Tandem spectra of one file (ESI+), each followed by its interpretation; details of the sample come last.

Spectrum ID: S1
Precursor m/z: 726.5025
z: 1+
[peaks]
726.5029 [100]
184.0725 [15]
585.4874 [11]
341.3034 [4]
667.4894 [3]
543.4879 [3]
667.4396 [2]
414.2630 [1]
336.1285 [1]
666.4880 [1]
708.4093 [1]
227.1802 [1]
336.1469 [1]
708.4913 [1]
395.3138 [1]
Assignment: The ion is C40H73NO8P+. Likely class: Glycerophospholipids. Confidence 0.90. RT 4.9 min.
Fragment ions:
227.1802: C17H23+
341.3034: C21H41O3+
395.3138: C24H43O4+
414.2630: C18H41NO7P+
543.4879: C33H68O3P+
585.4874: C38H65O4+
666.4880: C38H69NO6P+ (loss of C2H4O2)
667.4894: C38H70NO6P+•
726.5029: C40H73NO8P+ (precursor)

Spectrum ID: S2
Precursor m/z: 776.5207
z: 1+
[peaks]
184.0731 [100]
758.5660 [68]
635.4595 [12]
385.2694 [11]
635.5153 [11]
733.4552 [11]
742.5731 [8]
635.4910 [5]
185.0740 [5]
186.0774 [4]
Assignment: Fragments are those of a phosphatidylcholine. Mass fits PC 36:7, C44H74NO8P, as [M+H]+. RT 4.9 min.
Fragment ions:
385.2694: C18H42O6P+
635.4595: C41H64O3P+
635.5153: C39H72O4P+

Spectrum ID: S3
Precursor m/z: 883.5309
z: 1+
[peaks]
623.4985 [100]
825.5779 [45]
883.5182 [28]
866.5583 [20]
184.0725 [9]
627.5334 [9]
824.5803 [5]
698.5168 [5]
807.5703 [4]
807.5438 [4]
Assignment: Ion C47H80O13P+, likely [M+H]+ of C47H79O13P; structure open. Likely class: Glycerophospholipids. Confidence 0.93. RT 4.9 min.
Fragment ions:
627.5334: C41H71O4+

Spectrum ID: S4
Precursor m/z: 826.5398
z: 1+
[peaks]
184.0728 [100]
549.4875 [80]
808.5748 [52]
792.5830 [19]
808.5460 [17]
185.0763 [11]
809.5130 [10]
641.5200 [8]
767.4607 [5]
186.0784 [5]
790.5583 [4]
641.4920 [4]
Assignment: [M+NH4]+ of PI 32:1, C41H77O13P (rule-based lipid annotation). RT 5.0 min.
Fragment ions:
549.4875: C35H65O4+
641.4920: C37H70O6P+
809.5130: C41H78O13P+ (loss of NH3)

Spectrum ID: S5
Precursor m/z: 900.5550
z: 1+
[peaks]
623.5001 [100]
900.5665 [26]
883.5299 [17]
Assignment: Ion C47H83NO13P+, likely [M+NH4]+ of C47H79O13P; structure open. Likely class: Glycerophospholipids. Confidence 1.00. RT 5.0 min.
Fragment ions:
883.5299: C47H80O13P+ (loss of NH3)
900.5665: C47H83NO13P+ (precursor)

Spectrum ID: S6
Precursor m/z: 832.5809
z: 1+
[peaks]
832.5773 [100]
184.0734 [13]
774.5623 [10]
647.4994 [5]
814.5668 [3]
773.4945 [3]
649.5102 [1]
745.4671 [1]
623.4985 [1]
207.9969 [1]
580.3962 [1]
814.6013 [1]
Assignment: Level 3: PC 40:7 | C48H82NO8P | [M+H]+. Only the total of carbons and double bonds is known. RT 5.0 min.
Fragment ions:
774.5623: C46H79O7P+•
832.5773: C48H83NO8P+ (precursor)

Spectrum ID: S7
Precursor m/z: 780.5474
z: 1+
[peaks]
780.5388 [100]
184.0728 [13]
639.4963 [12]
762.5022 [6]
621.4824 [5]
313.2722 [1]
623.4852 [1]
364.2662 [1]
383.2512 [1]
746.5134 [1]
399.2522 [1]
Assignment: Level 3: PC 36:5 | C44H78NO8P | [M+H]+. RT 5.1 min.
Fragment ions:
313.2722: C19H37O3+
364.2662: C25H34NO+
746.5134: C43H73NO7P+ (loss of CH6O)

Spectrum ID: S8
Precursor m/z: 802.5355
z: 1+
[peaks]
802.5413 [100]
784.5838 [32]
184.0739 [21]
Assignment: Fragments are those of a phosphatidylcholine. Mass fits PC 38:8, C46H76NO8P, as [M+H]+. RT 5.1 min.

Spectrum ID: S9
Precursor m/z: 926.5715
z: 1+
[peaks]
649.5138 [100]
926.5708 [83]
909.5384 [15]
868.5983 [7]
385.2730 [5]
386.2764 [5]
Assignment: Level 3: PI 40:7 | C49H81O13P | [M+NH4]+. RT 5.2 min.

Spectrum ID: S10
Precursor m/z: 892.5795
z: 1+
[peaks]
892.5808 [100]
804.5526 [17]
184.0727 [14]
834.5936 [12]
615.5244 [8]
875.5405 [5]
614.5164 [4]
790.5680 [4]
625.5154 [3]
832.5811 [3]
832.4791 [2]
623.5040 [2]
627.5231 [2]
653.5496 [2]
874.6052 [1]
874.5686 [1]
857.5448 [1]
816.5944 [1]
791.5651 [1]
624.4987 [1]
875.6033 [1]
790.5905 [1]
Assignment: The ion is best explained as C53H83NO8P+. RT 5.3 min.
Fragment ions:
614.5164: C39H68NO4+
790.5905: C50H81NO4P+
857.5448: C53H78O7P+ (loss of H2O + NH3)
874.5686: C53H81NO7P+ (loss of H2O)
892.5808: C53H83NO8P+ (precursor)

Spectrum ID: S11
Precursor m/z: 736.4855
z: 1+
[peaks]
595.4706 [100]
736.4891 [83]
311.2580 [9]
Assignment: Fragments are those of a phosphatidylethanolamine. Mass fits PE 36:6, C41H70NO8P, as [M+H]+. RT 5.4 min.
Fragment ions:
311.2580: C19H35O3+
736.4891: C41H71NO8P+ (precursor)

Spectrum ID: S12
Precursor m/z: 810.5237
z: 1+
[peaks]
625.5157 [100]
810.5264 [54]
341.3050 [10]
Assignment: PS 38:5, C44H76NO10P, [M+H]+; phosphatidylserine by its class-specific fragments. RT 5.5 min.
Fragment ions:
341.3050: C21H41O3+
810.5264: C44H77NO10P+ (precursor)

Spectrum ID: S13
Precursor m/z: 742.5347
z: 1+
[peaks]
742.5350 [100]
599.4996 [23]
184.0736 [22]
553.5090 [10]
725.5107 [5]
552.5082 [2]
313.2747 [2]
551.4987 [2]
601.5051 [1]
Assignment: The ion is C41H77NO8P+. Likely class: Glycerophospholipids. Confidence 0.98. RT 5.7 min.
Fragment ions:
313.2747: C19H37O3+
725.5107: C41H74O8P+ (loss of NH3)
742.5350: C41H77NO8P+ (precursor)

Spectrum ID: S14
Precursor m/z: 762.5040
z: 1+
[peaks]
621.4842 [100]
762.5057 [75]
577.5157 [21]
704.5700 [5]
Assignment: Level 3: PE 38:7 | C43H72NO8P | [M+H]+. RT 5.8 min.

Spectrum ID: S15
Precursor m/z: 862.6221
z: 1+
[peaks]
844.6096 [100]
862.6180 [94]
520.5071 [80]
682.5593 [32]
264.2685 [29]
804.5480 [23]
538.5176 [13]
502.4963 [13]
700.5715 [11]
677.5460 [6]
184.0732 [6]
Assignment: Level 4: C46H87NO13 | [M+H]+. RT 5.8 min.
Fragment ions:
264.2685: C18H34N+
502.4963: C34H64NO+
520.5071: C34H66NO2+
538.5176: C34H68NO3+
682.5593: C40H76NO7+
700.5715: C40H78NO8+
804.5480: C42H78NO13+ (loss of C4H10)
844.6096: C46H86NO12+ (loss of H2O)
862.6180: C46H88NO13+ (precursor)

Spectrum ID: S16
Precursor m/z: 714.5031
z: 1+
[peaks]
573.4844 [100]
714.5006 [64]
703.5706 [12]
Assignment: [M+H]+ of PE 34:3, C39H72NO8P (rule-based lipid annotation). RT 5.8 min.
Fragment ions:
573.4844: C37H65O4+
714.5006: C39H73NO8P+ (precursor)

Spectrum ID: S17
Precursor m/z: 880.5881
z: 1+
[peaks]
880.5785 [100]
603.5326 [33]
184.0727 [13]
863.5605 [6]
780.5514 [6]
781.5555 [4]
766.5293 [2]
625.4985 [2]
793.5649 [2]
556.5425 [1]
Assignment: PI 36:2, C45H83O13P, [M+NH4]+; phosphatidylinositol by its class-specific fragments. RT 5.9 min.
Fragment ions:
603.5326: C39H71O4+
625.4985: C37H70O5P+
863.5605: C45H84O13P+ (loss of NH3)

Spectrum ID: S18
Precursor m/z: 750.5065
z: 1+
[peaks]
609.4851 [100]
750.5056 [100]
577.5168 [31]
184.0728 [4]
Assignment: Level 3: PE 37:6 | C42H72NO8P | [M+H]+. RT 6.0 min.
Fragment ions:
577.5168: C37H69O4+
750.5056: C42H73NO8P+ (precursor)

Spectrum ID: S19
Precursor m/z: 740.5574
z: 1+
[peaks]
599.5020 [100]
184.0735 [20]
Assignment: The ion is C42H79NO7P+. Confidence 0.91. RT 6.0 min.
Fragment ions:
599.5020: C39H67O4+

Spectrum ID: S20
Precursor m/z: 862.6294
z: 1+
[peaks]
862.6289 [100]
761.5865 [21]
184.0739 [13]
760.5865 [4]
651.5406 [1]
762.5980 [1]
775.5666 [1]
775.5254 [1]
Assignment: Fragments are those of a phosphatidylcholine. Mass fits PC 42:6, C50H88NO8P, as [M+H]+. RT 6.7 min.
Fragment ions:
651.5406: C43H71O4+
761.5865: C46H82O6P+
775.5254: C45H76O8P+ (loss of C5H13N)
775.5666: C46H80O7P+ (loss of C4H9NO)
862.6289: C50H89NO8P+ (precursor)

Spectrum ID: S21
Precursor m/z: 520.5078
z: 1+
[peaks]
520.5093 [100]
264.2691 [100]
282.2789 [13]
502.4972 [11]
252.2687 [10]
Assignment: The ion is C34H66NO2+. Likely class: Sphingolipids. Confidence 1.00. RT 6.8 min.
Fragment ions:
252.2687: C17H34N+
264.2691: C18H34N+
282.2789: C18H36NO+
502.4972: C34H64NO+ (loss of H2O)
520.5093: C34H66NO2+ (precursor)

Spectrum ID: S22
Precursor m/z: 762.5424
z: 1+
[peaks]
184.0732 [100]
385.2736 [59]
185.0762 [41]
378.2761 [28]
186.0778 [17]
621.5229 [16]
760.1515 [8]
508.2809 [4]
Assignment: Tentative composition C44H77NO7P+. Likely class: Glycerophospholipids. Confidence 0.78. RT 6.8 min.
Fragment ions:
378.2761: C19H41NO4P+
508.2809: C27H43NO6P+

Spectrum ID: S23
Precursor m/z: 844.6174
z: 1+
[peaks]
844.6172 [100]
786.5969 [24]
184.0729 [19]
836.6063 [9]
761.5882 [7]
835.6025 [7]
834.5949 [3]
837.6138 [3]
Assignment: ether phosphatidylcholine; PC O-42:8; C50H86NO7P; [M+H]+. Only the total of carbons and double bonds is known. RT 6.8 min.
Fragment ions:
761.5882: C46H82O6P+ (loss of C4H5NO)
786.5969: C48H83O6P+•
844.6172: C50H87NO7P+ (precursor)

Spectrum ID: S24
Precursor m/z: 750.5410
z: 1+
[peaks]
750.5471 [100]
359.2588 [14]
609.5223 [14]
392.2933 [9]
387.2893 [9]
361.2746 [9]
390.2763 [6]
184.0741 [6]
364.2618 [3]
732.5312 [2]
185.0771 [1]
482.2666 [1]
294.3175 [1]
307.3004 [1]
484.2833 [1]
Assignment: The ion is C43H77NO7P+. Likely class: Glycerophospholipids. Confidence 1.00. RT 6.9 min.
Fragment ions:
294.3175: C20H40N+
307.3004: C21H39O+
359.2588: C23H35O3+
361.2746: C23H37O3+
387.2893: C25H39O3+
390.2763: C20H41NO4P+
482.2666: C25H41NO6P+
484.2833: C25H43NO6P+
732.5312: C43H75NO6P+ (loss of H2O)
750.5471: C43H77NO7P+ (precursor)

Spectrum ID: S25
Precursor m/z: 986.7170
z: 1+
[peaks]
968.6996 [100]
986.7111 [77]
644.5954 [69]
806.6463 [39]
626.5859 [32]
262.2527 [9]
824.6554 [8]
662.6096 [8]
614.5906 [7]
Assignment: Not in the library, but it fragments like Hex2Cer 42:3;O2 offset by +15.9949 = +O. Formula C54H99NO14, [M+H]+. Probably an extra oxygen (hydroxylated or oxidized form); the site is not known. The link is tentative. RT 7.1 min.
Fragment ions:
262.2527: C18H32N+
614.5906: C41H76NO2+
626.5859: C42H76NO2+
968.6996: C54H98NO13+ (loss of H2O)
986.7111: C54H100NO14+ (precursor)

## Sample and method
Sample origin: Mus musculus
Study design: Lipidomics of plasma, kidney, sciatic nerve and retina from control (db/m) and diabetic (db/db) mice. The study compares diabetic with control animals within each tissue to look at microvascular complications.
Sample: material: kidney; health: control; genotype: db/m; enos background: +/+
Study: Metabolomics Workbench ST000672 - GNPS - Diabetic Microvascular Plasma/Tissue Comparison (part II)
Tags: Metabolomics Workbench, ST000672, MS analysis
